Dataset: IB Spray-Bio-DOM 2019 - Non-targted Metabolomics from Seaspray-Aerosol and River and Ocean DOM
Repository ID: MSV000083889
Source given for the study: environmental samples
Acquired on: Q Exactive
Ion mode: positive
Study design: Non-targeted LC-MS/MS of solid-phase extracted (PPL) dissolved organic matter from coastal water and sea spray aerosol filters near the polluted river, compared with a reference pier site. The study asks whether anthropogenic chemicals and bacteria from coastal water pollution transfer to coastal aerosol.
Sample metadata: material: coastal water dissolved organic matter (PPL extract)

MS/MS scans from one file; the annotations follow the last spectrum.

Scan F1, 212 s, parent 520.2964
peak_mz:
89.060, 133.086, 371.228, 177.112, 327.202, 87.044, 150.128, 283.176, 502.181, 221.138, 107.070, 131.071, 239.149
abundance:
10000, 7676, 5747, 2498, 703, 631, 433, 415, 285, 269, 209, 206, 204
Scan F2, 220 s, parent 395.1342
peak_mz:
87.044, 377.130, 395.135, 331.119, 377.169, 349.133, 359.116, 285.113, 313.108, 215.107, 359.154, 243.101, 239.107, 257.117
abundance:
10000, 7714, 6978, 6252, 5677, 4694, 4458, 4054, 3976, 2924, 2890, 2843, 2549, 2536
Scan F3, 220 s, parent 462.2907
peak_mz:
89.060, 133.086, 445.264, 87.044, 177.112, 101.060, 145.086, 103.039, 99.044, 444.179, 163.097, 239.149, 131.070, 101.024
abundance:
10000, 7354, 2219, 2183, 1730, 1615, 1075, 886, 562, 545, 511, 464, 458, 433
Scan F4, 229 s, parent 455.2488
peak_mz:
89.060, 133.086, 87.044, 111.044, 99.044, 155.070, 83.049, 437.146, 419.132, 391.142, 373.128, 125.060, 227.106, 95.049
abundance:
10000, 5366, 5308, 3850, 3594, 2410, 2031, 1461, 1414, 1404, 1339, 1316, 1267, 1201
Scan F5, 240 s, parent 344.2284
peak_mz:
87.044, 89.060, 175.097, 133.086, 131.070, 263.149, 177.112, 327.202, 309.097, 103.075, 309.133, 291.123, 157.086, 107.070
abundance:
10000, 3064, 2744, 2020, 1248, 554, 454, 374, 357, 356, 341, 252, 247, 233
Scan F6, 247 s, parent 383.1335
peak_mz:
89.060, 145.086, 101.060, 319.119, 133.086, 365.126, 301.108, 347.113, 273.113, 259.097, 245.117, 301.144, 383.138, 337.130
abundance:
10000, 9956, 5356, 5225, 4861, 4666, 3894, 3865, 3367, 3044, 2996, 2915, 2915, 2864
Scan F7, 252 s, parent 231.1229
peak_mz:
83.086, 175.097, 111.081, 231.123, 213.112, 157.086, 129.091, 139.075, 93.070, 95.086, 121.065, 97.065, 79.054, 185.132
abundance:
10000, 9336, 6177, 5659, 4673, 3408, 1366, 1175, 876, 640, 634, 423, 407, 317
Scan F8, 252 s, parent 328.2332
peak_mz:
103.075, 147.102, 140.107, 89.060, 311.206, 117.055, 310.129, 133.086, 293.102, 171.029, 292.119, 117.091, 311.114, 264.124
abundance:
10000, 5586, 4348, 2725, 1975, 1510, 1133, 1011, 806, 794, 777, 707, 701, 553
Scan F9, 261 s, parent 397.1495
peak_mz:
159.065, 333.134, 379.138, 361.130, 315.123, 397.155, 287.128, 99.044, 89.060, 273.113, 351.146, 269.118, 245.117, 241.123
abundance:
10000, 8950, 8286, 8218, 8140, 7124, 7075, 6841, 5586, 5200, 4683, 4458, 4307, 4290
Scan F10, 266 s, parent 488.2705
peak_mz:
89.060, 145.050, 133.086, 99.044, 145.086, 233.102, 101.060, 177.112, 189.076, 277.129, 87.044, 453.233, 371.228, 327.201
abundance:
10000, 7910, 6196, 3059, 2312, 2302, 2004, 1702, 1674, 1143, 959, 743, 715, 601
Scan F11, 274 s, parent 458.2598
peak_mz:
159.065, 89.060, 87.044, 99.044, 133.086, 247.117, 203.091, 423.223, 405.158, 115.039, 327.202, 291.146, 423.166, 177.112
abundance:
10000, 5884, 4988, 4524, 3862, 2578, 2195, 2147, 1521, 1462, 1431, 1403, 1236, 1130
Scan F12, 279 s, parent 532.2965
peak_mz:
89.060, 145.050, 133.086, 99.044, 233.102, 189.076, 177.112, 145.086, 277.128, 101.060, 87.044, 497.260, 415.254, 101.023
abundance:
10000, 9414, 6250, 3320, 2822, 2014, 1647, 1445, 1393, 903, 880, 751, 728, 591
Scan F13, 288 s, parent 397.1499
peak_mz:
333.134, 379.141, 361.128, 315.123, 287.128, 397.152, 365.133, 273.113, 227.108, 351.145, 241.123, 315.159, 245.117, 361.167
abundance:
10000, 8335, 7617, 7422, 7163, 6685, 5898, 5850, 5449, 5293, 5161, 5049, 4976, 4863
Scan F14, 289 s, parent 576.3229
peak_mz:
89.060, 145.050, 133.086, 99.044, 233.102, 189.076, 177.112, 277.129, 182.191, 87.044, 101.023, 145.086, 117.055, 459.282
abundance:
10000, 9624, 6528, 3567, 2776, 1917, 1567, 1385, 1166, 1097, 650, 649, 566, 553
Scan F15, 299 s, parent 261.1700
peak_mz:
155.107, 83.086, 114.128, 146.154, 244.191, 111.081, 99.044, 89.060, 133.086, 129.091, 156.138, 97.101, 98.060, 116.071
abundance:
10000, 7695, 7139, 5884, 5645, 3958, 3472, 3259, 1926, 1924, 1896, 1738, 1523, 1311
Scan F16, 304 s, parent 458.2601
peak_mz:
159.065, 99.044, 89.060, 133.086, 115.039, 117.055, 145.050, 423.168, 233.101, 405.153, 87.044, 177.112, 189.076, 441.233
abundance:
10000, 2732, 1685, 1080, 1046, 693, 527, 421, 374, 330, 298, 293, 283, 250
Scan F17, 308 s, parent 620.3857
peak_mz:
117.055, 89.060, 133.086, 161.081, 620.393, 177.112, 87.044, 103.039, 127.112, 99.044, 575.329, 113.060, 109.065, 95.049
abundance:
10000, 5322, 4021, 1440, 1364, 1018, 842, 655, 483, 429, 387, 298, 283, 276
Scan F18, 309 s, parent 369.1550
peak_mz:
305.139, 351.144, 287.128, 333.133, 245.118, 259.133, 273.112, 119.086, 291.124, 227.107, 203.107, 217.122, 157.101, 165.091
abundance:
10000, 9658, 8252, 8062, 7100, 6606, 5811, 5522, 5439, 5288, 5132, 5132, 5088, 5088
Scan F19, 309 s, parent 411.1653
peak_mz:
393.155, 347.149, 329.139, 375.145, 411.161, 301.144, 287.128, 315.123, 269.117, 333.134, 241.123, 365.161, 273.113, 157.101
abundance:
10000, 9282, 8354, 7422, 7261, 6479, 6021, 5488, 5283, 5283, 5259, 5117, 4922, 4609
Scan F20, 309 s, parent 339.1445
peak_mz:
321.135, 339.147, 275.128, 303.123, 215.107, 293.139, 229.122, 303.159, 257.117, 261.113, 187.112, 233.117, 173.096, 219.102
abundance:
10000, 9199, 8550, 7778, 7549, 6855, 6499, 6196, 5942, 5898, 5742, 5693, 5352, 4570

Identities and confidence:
F1 (520.2964): Ion C21H46NO13+, likely [M+NH4]+ of C21H42O13; structure open.
Ranked candidates for C21H42O13 [M+NH4]+: OCCOCCOCCOCCOCCOCCOCCOCCOC1OCC(O)C(O)C1O (in silico): 10%; OCCOCCOCCOCCOCCOCCOCCOCCOC1OC(CO)C(O)C1O (in silico): 5%; other: 85%
Annotated peaks: 87.044 C4H7O2+; 89.060 C4H9O2+; 150.128 C10H16N+; 177.112 C8H17O4+; 283.176 C12H27O7+; 327.202 C14H31O8+; 371.228 C16H35O9+
F2 (395.1342): Ion C19H23O9+, likely [M+H]+ of C19H22O9; structure open.
Annotated peaks: 87.044 C4H7O2+; 215.107 C14H15O2+; 239.107 C16H15O2+; 243.101 C15H15O3+; 257.117 C16H17O3+; 285.113 C17H17O4+; 395.135 C19H23O9+ precursor
F3 (462.2907): Ion C19H44NO11+, likely [M+NH4]+ of C19H40O11; structure open.
Annotated peaks: 87.044 C4H7O2+; 89.060 C4H9O2+; 99.044 C5H7O2+; 101.024 C4H5O3+; 101.060 C5H9O2+; 103.039 C4H7O3+; 131.070 C6H11O3+; 145.086 C7H13O3+; 163.097 C7H15O4+; 177.112 C8H17O4+; 239.149 C10H23O6+; 445.264 C19H41O11+ (NH3 lost)
F4 (455.2488): Ion formula C20H39O11+; adduct and structure open.
Annotated peaks: 83.049 C5H7O+; 87.044 C4H7O2+; 89.060 C4H9O2+; 95.049 C6H7O+; 99.044 C5H7O2+; 111.044 C6H7O2+; 125.060 C7H9O2+; 155.070 C8H11O3+
F5 (344.2284): Ion C14H34NO8+, likely [M+NH4]+ of C14H30O8; structure open. Likely class: Organooxygen compounds.
Ranked candidates for C14H30O8 [M+NH4]+: heptaethylene glycol, OCCOCCOCCOCCOCCOCCOCCO: 18%; COC(COCCOCCOCCOCCOCCO)OC (in silico): 10%; other: 72%
Annotated peaks: 87.044 C4H7O2+; 89.060 C4H9O2+; 131.070 C6H11O3+; 175.097 C8H15O4+; 177.112 C8H17O4+; 263.149 C12H23O6+ (C2H11NO2 lost)
F6 (383.1335): Ion C18H23O9+, likely [M+H]+ of C18H22O9; structure open.
Annotated peaks: 89.060 C4H9O2+; 101.060 C5H9O2+; 145.086 C7H13O3+; 245.117 C15H17O3+; 259.097 C15H15O4+; 273.113 C16H17O4+; 301.108 C17H17O5+ (CH6O4 lost); 319.119 C17H19O6+ (CH2O2 + H2O lost); 347.113 C18H19O7+ (2 H2O lost); 383.138 C18H23O9+ precursor
F7 (231.1229): Ion formula C11H19O5+; adduct and structure open.
Ranked candidates for C11H18O5 [M+H]+: 8-(oxiran-2-ylmethoxy)-8-oxooctanoic acid, O=C(O)CCCCCCC(=O)OCC1CO1: 24%; O=C1CCCCCCC(=O)OC(CO)CO1 (in silico): 3%; other: 73%
Annotated peaks: 79.054 C6H7+; 83.086 C6H11+; 93.070 C7H9+; 95.086 C7H11+; 97.065 C6H9O+; 111.081 C7H11O+; 121.065 C8H9O+; 129.091 C7H13O2+; 139.075 C8H11O2+ (C3H8O3 lost); 157.086 C8H13O3+ (C3H6O2 lost); 175.097 C8H15O4+ (C3H4O lost); 213.112 C11H17O4+ (H2O lost); 231.123 C11H19O5+ precursor
F8 (328.2332): Ion formula C14H34NO7+; adduct and structure open. Likely class: Organooxygen compounds.
Annotated peaks: 89.060 C4H9O2+; 103.075 C5H11O2+; 117.055 C5H9O3+; 117.091 C6H13O2+; 147.102 C7H15O3+; 311.206 C14H31O7+ (NH3 lost)
F9 (397.1495): No annotation.
F10 (488.2705): Ion C20H42NO12+, likely [M+NH4]+ of C20H38O12; structure open.
Ranked candidates for C20H38O12 [M+NH4]+: O=C(O)CCC(=O)OCCOCCOCCOCCOCCOCCOCCOCCO (in silico): 19%; other: 81%
Annotated peaks: 87.044 C4H7O2+; 89.060 C4H9O2+; 99.044 C5H7O2+; 101.060 C5H9O2+; 145.050 C6H9O4+; 145.086 C7H13O3+; 177.112 C8H17O4+; 189.076 C8H13O5+; 233.102 C10H17O6+; 327.201 C14H31O8+; 371.228 C16H35O9+; 453.233 C20H37O11+ (H2O + NH3 lost)
F11 (458.2598): Ion C19H40NO11+, likely [M+NH4]+ of C19H36O11; structure open.
Ranked candidates for C19H36O11 [M+NH4]+: O=C(O)CCCC(=O)OCCOCCOCCOCCOCCOCCOCCO (in silico): 19%; other: 81%
Annotated peaks: 87.044 C4H7O2+; 89.060 C4H9O2+; 99.044 C5H7O2+; 115.039 C5H7O3+; 159.065 C7H11O4+; 177.112 C8H17O4+; 203.091 C9H15O5+; 247.117 C11H19O6+; 327.202 C14H31O8+; 423.223 C19H35O10+ (H2O + NH3 lost)
F12 (532.2965): Ion C22H46NO13+, likely [M+NH4]+ of C22H42O13; structure open.
Ranked candidates for C22H42O13 [M+NH4]+: O=C(O)CCC(=O)OCCOCCOCCOCCOCCOCCOCCOCCOCCO (in silico): 16%; other: 84%
Annotated peaks: 87.044 C4H7O2+; 89.060 C4H9O2+; 99.044 C5H7O2+; 101.023 C4H5O3+; 101.060 C5H9O2+; 145.050 C6H9O4+; 145.086 C7H13O3+; 177.112 C8H17O4+; 189.076 C8H13O5+; 233.102 C10H17O6+; 277.128 C12H21O7+; 415.254 C18H39O10+; 497.260 C22H41O12+ (H2O + NH3 lost)
F13 (397.1499): Ion C19H25O9+, likely [M+H]+ of C19H24O9; structure open.
Annotated peaks: 227.108 C15H15O2+; 241.123 C16H17O2+; 245.117 C15H17O3+; 273.113 C16H17O4+; 287.128 C17H19O4+; 315.123 C18H19O5+ (CH6O4 lost); 333.134 C18H21O6+ (CH2O2 + H2O lost); 361.128 C19H21O7+ (2 H2O lost); 397.152 C19H25O9+ precursor
F14 (576.3229): Ion C24H50NO14+, likely [M+NH4]+ of C24H46O14; structure open.
Ranked candidates for C24H46O14 [M+NH4]+: O=C(O)CCC(=O)OCCOCCOCCOCCOCCOCCOCCOCCOCCOCCO (in silico): 16%; other: 84%
Annotated peaks: 87.044 C4H7O2+; 89.060 C4H9O2+; 99.044 C5H7O2+; 101.023 C4H5O3+; 117.055 C5H9O3+; 145.050 C6H9O4+; 145.086 C7H13O3+; 177.112 C8H17O4+; 182.191 C12H24N+; 189.076 C8H13O5+; 233.102 C10H17O6+; 277.129 C12H21O7+
F15 (261.1700): Ion formula C13H25O5+; adduct and structure open.
Annotated peaks: 83.086 C6H11+; 89.060 C4H9O2+; 97.101 C7H13+; 99.044 C5H7O2+; 111.081 C7H11O+; 129.091 C7H13O2+; 155.107 C9H15O2+
F16 (458.2601): Ion C19H40NO11+, likely [M+NH4]+ of C19H36O11; structure open. Likely class: Carboxylic acids and derivatives.
Annotated peaks: 89.060 C4H9O2+; 99.044 C5H7O2+; 115.039 C5H7O3+; 117.055 C5H9O3+; 145.050 C6H9O4+; 159.065 C7H11O4+
F17 (620.3857): Ion C27H58NO14+, likely [M+NH4]+ of C27H54O14; structure open. Likely class: Carboxylic acids and derivatives.
Ranked candidates for C27H54O14 [M+NH4]+: CCOCCOCCOCCOCCOCCOCCOCCOCCOCCOCCOCCOCC(=O)OC: 42%; other: 58%
Annotated peaks: 87.044 C4H7O2+; 89.060 C4H9O2+; 99.044 C5H7O2+; 103.039 C4H7O3+; 117.055 C5H9O3+; 127.112 C8H15O+; 161.081 C7H13O4+; 177.112 C8H17O4+; 620.393 C27H58NO14+ precursor
F18 (369.1550): Unknown.
F19 (411.1653): No confident match or formula.
F20 (339.1445): Unknown.
